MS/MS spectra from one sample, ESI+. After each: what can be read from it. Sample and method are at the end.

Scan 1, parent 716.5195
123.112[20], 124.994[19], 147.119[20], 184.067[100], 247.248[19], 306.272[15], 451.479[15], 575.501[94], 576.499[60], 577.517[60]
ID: [M+H]+ of PE 34:2, C39H74NO8P (rule-based lipid annotation). Only the total of carbons and double bonds is known. Retention time: 7.6 min.
Annotated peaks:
- 575.501 C37H67O4+
- 576.499 C36H66NO4+
- 577.517 C37H69O4+

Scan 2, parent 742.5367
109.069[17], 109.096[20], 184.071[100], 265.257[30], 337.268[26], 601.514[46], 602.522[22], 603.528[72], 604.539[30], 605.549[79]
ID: Composition C41H77NO8P+; not identified further. Likely class: Glycerophospholipids. Estimated probability 0.91. Retention time: 8.2 min.
Annotated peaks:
- 601.514 C39H69O4+
- 602.522 C35H73NO4P+
- 605.549 C39H73O4+

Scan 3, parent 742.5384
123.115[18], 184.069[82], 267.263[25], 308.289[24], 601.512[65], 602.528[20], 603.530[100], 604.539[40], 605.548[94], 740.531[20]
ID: Composition C41H77NO8P+; not identified further. Likely class: Glycerophospholipids. Estimated probability 0.95. Retention time: 8.2 min.
Annotated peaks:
- 603.530 C39H71O4+
- 605.548 C39H73O4+

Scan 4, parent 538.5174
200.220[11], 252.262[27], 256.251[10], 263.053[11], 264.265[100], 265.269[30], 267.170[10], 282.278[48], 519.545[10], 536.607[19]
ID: Head-group and chain ions give ceramide: Cer 18:1;O2/16:0, C34H67NO3, [M+H]+. Retention time: 12.6 min.
Annotated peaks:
- 282.278 C18H36NO+

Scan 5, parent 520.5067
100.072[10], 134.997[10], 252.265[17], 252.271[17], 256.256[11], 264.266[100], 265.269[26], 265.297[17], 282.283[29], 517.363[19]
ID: Cer 18:1;O2/16:0, C34H67NO3, [M+H-H2O]+; ceramide by its class-specific fragments. Retention time: 12.7 min.
Annotated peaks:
- 264.266 C18H34N+

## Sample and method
Source given for the study: Homo sapiens
Instrument: maXis
Preparation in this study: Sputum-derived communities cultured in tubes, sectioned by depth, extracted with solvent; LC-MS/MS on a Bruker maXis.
Material: sputum culture section
Project: 3D WinCF Tubes
Tags: cystic fibrosis
